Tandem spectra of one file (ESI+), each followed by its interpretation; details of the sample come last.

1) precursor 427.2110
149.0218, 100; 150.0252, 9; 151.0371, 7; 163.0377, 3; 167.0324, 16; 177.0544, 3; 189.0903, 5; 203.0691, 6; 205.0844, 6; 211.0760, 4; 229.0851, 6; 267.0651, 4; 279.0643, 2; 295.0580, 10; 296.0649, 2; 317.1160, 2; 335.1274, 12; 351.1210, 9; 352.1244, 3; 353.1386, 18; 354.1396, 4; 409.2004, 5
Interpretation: Fragments: 353.1386 C21H21O5+, 167.0324 C8H7O4+, 151.0371 C8H7O3+, 149.0218 C8H5O3+. Likely formula C25H30O6 ([M+H]+, ion C25H31O6+). Confidence 0.94. RT 6.5 min.

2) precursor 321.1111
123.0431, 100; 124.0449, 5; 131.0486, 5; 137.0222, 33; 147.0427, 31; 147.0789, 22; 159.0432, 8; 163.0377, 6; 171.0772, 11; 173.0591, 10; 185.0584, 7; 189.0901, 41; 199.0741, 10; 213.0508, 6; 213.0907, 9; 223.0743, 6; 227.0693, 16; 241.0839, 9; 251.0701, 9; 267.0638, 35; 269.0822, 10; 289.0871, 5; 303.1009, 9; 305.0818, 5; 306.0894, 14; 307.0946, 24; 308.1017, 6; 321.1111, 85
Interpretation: Fragment formulas: 307.0946 C19H15O4+, 267.0638 C16H11O4+, 189.0901 C12H13O2+, 147.0427 C9H7O2+, 137.0222 C7H5O3+, 123.0431 C7H7O2+. The ion is C20H17O4+. Confidence 0.96. RT 6.6 min.

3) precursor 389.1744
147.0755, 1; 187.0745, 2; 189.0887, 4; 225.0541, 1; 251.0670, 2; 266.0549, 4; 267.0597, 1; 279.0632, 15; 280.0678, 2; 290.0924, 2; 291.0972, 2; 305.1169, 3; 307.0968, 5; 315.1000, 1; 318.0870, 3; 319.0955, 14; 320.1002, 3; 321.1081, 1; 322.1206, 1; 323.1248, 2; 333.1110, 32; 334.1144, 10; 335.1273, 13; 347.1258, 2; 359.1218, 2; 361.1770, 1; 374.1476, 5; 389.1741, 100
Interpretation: Fragment formulas: 335.1273 C21H19O4+, 333.1110 C21H17O4+, 319.0955 C20H15O4+, 279.0632 C17H11O4+. The ion is C25H25O4+. Confidence 0.98. RT 6.6 min.

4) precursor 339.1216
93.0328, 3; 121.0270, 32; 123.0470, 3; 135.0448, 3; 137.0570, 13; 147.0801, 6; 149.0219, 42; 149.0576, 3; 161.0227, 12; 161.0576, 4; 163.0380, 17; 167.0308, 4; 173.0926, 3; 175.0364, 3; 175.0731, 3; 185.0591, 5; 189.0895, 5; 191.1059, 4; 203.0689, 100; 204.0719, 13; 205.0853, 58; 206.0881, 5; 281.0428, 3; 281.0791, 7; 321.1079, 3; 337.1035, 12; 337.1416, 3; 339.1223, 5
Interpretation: Main product ions: 205.0853 C12H13O3+, 203.0689 C12H11O3+, 149.0219 C8H5O3+, 121.0270 C7H5O2+. The ion is C20H19O5+. Confidence 0.97. RT 6.7 min.

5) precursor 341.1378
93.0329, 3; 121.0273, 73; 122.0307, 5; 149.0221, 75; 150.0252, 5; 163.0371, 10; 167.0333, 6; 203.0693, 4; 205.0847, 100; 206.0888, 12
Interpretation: Fragments: 205.0847 C12H13O3+, 149.0221 C8H5O3+. Likely formula C20H20O5 ([M+H]+, ion C20H21O5+). Confidence 1.00. RT 6.7 min.
Candidates for C20H20O5 [M+H]+, with the chance of each: 5'-Prenyllicodione, CC(C)=CCc1cc(C(=O)CC(=O)c2ccc(O)cc2)c(O)cc1O 0.17 | Morachalcone A, CC(C)=CCc1c(O)ccc(C(=O)C=Cc2ccc(O)cc2O)c1O 0.14 | 5-Deoxykievitone, CC(C)=CCc1c(O)ccc2c1OCC(c1ccc(O)cc1O)C2=O 0.12 | other 0.57

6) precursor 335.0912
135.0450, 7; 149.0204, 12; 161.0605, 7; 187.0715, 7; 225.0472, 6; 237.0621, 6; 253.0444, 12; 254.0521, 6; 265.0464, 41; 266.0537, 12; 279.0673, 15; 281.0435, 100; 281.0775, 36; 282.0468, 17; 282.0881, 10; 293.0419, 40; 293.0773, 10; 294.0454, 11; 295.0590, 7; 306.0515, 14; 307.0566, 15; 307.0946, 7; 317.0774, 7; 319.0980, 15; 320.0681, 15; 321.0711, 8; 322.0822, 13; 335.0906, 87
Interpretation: Fragment formulas: 293.0419 C17H9O5+, 281.0435 C16H9O5+, 265.0464 C16H9O4+. The ion is C20H15O5+. Confidence 0.99. RT 6.8 min.
Candidates for C20H14O5 [M+H]+, with the chance of each: C=C(C)C1Cc2cc3c(=O)c4c(oc3cc2O1)oc1cc(O)ccc14 0.09 | C=C(C)C1Cc2cc3c(cc2O1)oc1c2ccc(O)cc2oc(=O)c31 0.04 | other 0.87

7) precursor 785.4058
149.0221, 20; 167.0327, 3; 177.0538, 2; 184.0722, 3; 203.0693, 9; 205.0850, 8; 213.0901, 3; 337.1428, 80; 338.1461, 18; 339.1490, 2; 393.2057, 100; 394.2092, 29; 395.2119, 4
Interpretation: Peaks explained: 393.2057 C25H29O4+, 337.1428 C21H21O4+, 149.0221 C8H5O3+. The ion is C50H57O8+. Confidence 0.93. RT 6.9 min.

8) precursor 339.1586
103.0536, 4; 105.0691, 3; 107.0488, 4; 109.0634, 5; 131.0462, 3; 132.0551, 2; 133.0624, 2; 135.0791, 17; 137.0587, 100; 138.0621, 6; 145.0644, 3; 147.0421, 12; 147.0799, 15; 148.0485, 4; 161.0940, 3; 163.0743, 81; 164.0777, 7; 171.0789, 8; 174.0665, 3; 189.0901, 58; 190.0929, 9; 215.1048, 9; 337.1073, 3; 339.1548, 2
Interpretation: Assigned ions: 163.0743 C10H11O2+, 137.0587 C8H9O2+. Likely formula C21H22O4 ([M+H]+, ion C21H23O4+). Confidence 0.93. RT 7.2 min.
Candidates for C21H22O4 [M+H]+, with the chance of each: 4'-methoxyglabridin, COc1ccc(C2COc3c(ccc4c3C=CC(C)(C)O4)C2)c(O)c1 0.14 | 2'-O-Methylglabridin, COc1cc(O)ccc1C1COc2c(ccc3c2C=CC(C)(C)O3)C1 0.07 | other 0.79

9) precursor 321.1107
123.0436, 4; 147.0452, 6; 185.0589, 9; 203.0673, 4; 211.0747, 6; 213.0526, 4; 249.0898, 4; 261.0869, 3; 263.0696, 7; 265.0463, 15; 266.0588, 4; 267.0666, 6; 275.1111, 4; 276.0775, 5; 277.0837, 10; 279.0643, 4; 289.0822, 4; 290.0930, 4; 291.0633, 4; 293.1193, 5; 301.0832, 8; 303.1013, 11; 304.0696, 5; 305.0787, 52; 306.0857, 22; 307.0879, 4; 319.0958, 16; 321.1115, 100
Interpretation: Fragments: 305.0787 C19H13O4+, 303.1013 C20H15O3+, 277.0837 C18H13O3+, 265.0463 C16H9O4+, 263.0696 C17H11O3+, 185.0589 C12H9O2+. The ion is C20H17O4+. Confidence 0.98. RT 7.2 min.

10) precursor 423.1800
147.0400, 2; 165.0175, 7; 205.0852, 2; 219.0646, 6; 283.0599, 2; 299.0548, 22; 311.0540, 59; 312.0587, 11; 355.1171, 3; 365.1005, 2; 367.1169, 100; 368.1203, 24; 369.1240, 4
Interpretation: Peaks explained: 367.1169 C21H19O6+, 311.0540 C17H11O6+, 299.0548 C16H11O6+. Likely formula C25H26O6 ([M+H]+, ion C25H27O6+). Confidence 0.95. RT 7.2 min.

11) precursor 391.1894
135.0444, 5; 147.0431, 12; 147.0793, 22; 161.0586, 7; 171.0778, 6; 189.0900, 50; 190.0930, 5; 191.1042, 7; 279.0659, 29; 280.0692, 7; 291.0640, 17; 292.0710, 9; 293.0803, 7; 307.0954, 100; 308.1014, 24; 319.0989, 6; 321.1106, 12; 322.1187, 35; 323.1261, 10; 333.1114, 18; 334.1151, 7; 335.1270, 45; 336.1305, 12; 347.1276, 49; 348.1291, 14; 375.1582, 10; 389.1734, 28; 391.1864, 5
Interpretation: Fragment formulas: 307.0954 C19H15O4+, 189.0900 C12H13O2+. Likely formula C25H26O4 ([M+H]+, ion C25H27O4+). Class: Isoflavonoids. Confidence 0.93. RT 7.3 min.

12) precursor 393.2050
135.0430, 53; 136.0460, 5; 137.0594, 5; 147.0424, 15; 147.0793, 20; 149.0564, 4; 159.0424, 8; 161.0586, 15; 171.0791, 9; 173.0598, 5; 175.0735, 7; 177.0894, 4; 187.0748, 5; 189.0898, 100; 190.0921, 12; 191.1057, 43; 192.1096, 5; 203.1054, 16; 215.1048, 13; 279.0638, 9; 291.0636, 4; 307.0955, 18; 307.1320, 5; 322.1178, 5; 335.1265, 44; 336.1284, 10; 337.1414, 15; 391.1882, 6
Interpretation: Likely formula C25H28O4 ([M+H]+, ion C25H29O4+). Class: Isoflavonoids. Confidence 0.95. RT 7.3 min.
Candidates for C25H28O4 [M+H]+, with the chance of each: Hispaglabridin A, CC(C)=CCc1c(O)ccc(C2COc3c(ccc4c3C=CC(C)(C)O4)C2)c1O 0.11 | other 0.89

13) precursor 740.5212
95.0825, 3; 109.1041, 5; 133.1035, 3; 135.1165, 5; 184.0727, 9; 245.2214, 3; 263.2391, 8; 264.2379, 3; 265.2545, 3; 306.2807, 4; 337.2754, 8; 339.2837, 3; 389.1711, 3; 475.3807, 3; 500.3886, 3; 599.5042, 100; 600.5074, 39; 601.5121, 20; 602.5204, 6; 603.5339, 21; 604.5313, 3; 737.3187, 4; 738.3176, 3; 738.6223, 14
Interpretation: The ion is C39H76NNaO8P+. This ion alone may not settle the call. Confidence 0.95. RT 7.8 min.

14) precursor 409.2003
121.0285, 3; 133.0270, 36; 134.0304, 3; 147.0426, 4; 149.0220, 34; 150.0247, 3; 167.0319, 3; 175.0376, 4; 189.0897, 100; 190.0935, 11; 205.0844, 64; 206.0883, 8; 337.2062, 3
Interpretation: Fragments: 205.0844 C12H13O3+, 189.0897 C12H13O2+, 133.0270 C8H5O2+. Glycyrdione A, C25H28O5, [M+H]+, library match (level 2). SMILES CC(C)=CCc1cc(C(=O)CC(=O)c2cc(CC=C(C)C)c(O)cc2O)ccc1O. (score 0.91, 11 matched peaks). RT 7.8 min.

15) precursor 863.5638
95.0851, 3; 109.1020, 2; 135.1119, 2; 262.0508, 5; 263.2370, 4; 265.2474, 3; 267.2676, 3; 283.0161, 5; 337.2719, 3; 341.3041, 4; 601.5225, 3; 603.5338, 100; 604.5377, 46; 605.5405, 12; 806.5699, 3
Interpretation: Fragment formulas: 603.5338 C39H71O4+, 263.2370 C18H31O+. Likely formula C45H83O13P ([M+H]+, ion C45H84O13P+). Class: Glycerophospholipids. Confidence 0.96. RT 8.4 min.

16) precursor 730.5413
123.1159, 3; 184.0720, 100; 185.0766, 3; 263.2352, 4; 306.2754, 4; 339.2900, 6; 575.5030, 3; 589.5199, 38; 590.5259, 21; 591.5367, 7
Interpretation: Fragment formulas: 306.2754 C20H36NO+, 184.0720 C5H15NO4P+. The ion is C40H77NO8P+. Confidence 0.99. RT 8.7 min.

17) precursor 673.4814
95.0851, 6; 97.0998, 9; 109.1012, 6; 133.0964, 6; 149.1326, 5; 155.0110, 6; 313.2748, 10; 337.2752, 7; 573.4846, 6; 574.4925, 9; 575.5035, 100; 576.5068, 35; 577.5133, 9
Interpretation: Fragments: 577.5133 C37H69O4+, 575.5035 C37H67O4+, 97.0998 C7H13+. Likely formula C37H69O8P ([M+H]+, ion C37H70O8P+). Confidence 0.97. RT 8.8 min.

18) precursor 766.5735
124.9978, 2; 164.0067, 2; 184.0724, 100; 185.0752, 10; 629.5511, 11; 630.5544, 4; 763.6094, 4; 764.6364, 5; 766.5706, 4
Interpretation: ether phosphatidylcholine; PC O-36:5; C44H80NO7P; [M+H]+. RT 9.3 min.

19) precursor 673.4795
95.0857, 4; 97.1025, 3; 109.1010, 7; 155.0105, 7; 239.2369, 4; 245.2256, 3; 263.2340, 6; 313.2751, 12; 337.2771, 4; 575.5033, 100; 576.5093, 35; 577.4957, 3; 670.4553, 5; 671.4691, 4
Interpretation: Main product ions: 575.5033 C37H67O4+, 263.2340 C18H31O+, 109.1010 C8H13+. Likely formula C37H69O8P ([M+H]+, ion C37H70O8P+). Confidence 0.98. RT 9.3 min.

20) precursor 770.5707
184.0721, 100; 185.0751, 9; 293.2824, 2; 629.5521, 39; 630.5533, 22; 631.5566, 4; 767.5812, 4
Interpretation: Peaks explained: 630.5533 C37H77NO4P+, 184.0721 C5H15NO4P+. The ion is C43H81NO8P+. Class: Glycerophospholipids. Confidence 1.00. RT 9.3 min.

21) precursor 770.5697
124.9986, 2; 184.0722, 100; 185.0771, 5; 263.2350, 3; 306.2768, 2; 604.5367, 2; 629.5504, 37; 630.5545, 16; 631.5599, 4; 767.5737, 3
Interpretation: Fragments: 629.5504 C41H73O4+, 184.0722 C5H15NO4P+. The ion is C43H81NO8P+. Class: Glycerophospholipids. Confidence 1.00. RT 9.7 min.

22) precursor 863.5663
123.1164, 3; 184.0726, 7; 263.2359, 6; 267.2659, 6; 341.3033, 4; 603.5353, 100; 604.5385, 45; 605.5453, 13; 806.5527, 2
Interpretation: Main product ions: 605.5453 C39H73O4+, 603.5353 C39H71O4+, 267.2659 C18H35O+, 263.2359 C18H31O+. Likely formula C45H83O13P ([M+H]+, ion C45H84O13P+). Class: Glycerophospholipids. Confidence 0.97. RT 9.9 min.

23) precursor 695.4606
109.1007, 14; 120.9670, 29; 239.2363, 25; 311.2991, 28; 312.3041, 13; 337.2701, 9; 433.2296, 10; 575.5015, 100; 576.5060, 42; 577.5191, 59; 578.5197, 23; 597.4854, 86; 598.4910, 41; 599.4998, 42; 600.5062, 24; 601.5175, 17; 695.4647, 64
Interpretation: Fragment formulas: 597.4854 C37H66NaO4+, 575.5015 C35H68NaO4+. Likely formula C37H69O8P ([M+Na]+, ion C37H69NaO8P+). Class: Glycerophospholipids. Confidence 0.93. RT 11.4 min.

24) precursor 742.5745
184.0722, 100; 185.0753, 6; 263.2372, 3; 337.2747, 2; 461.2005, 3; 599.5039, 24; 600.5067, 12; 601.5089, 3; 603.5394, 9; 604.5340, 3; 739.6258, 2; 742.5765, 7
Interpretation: Fragment formulas: 603.5394 C36H76O4P+, 599.5039 C39H67O4+, 184.0722 C5H15NO4P+. ether phosphatidylcholine; PC O-34:3; C42H80NO7P; [M+H]+. Sum composition; the individual chains are not resolved. RT 13.1 min.

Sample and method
Source given for the study: food metagenome
Acquired on: maXis
Preparation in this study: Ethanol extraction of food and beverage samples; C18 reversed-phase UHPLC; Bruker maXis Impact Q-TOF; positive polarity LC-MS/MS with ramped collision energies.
This injection: method: C18 RP-UHPLC, Bruker maXis Impact Q-TOF, positive mode LC-MS/MS; extract: ethanol; material: food and beverage
Title: Global Foodomics dataset 3500
